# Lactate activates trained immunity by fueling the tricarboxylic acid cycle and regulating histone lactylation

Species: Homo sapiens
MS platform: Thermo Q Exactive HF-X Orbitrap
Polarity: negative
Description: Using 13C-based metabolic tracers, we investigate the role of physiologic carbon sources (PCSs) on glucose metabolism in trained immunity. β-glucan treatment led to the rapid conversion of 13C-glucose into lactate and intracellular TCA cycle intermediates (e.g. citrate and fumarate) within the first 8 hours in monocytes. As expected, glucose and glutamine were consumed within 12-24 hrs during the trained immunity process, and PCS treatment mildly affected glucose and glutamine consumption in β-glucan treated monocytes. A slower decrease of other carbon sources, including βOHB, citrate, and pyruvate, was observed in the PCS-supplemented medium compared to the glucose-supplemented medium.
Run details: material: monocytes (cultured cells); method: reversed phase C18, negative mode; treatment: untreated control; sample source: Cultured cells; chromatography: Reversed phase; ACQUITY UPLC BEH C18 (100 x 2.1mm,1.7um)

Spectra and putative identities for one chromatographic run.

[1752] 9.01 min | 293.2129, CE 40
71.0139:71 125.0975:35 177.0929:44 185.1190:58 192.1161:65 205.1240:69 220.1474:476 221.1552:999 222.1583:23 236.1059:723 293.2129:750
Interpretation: Ion C18H29O3-, likely [M-H]- of C18H30O3; structure open.
Assigned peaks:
  71.0139: C3H3O2-
  177.0929: C11H13O2- (C7H16O lost)
  185.1190: C10H17O3- (C8H12 lost)
  205.1240: C13H17O2- (C5H12O lost)
  220.1474: C14H20O2-•
  221.1552: C14H21O2- (C4H8O lost)
  293.2129: precursor

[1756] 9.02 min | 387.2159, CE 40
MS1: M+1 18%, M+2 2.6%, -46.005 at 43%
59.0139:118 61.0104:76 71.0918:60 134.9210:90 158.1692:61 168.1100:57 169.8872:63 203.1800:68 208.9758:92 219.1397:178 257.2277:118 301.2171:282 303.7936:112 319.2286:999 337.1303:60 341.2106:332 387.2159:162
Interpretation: The ion is C21H32NaO5-. This ion alone may not settle the call.
Assigned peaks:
  59.0139: C2H3O2-
  219.1397: C14H19O2- (C7H13NaO3 lost)
  257.2277: C19H29- (C2H3NaO5 lost)
  319.2286: C20H31O3- (CHNaO2 lost)
  341.2106: C20H30NaO3- (CH2O2 lost)
  387.2159: precursor

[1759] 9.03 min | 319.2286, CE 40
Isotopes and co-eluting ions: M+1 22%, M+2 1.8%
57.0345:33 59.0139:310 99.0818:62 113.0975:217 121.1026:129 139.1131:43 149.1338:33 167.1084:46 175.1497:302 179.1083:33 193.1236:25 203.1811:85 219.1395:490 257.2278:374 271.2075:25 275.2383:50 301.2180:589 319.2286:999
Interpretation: Lipid FA 20:4;O (C20H32O3, [M-H]-), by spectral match. Co-elutes with 1756, which gives this ion as a fragment: possibly formed in the source.
Assigned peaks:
  57.0345: C3H5O-
  59.0139: C2H3O2-
  99.0818: C6H11O-
  113.0975: C7H13O-
  121.1026: C9H13- (C11H18O3 lost)
  139.1131: C9H15O- (C11H16O2 lost)
  149.1338: C11H17- (C9H14O3 lost)
  167.1084: C10H15O2- (C10H16O lost)
  175.1497: C13H19- (C7H12O3 lost)
  193.1236: C12H17O2- (C8H14O lost)
  203.1811: C15H23- (C5H8O3 lost)
  219.1395: C14H19O2- (C6H12O lost)
  257.2278: C19H29- (CH2O3 lost)
  275.2383: C19H31O- (CO2 lost)
  301.2180: C20H29O2- (H2O lost)
  319.2286: precursor

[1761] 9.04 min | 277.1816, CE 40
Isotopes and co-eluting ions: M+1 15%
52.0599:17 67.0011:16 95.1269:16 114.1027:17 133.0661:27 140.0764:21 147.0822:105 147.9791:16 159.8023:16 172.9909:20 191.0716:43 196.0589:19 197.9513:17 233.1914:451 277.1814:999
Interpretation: Ion C17H25O3-, likely [M-H]- of C17H26O3; structure open.
Assigned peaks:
  133.0661: C9H9O- (C8H16O2 lost)
  147.0822: C10H11O- (C7H14O2 lost)
  191.0716: C11H11O3- (C6H14 lost)
  233.1914: C16H25O- (CO2 lost)
  277.1814: precursor

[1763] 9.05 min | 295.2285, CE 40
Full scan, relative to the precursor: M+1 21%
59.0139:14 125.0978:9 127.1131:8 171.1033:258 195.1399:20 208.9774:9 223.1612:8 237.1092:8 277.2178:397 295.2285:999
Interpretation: The ion is C18H31O3-.
Assigned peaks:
  171.1033: C9H15O3- (C9H16 lost)
  195.1399: C12H19O2- (C6H12O lost)
  277.2178: C18H29O2- (H2O lost)
  295.2285: precursor

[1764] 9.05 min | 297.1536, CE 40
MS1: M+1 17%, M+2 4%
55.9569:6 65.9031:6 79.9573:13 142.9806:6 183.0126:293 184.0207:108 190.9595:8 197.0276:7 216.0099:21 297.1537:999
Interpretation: Ion C16H25O3S-, likely [M-H]- of C16H26O3S; structure open.
Assigned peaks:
  183.0126: C8H7O3S- (C8H18 lost)
  184.0207: C8H8O3S-•
  297.1537: precursor
Structure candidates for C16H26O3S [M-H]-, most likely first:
  0.19 4-decan-3-ylbenzenesulfonic acid, CCCCCCCC(CC)c1ccc(S(=O)(=O)O)cc1
  0.07 4-decan-2-ylbenzenesulfonic acid, CCCCCCCCC(C)c1ccc(S(=O)(=O)O)cc1
  0.05 4-decylbenzenesulfonic acid, CCCCCCCCCCc1ccc(S(=O)(=O)O)cc1
  0.04 4-decan-5-ylbenzenesulfonic acid, CCCCCC(CCCC)c1ccc(S(=O)(=O)O)cc1
  0.04 C10-LAS, CCCCCCC(CCC)c1ccc(S(=O)(=O)O)cc1
  0.61 none of these

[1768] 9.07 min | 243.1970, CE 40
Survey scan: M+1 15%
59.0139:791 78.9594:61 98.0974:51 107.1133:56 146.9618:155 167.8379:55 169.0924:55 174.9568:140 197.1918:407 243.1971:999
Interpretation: The ion is C14H27O3-.
Assigned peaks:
  59.0139: C2H3O2- (C12H24O lost)
  197.1918: C13H25O- (CH2O2 lost)
  243.1971: precursor

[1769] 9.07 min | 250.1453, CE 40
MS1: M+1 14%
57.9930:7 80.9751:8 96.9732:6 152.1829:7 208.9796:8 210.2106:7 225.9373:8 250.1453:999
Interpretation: Unknown.
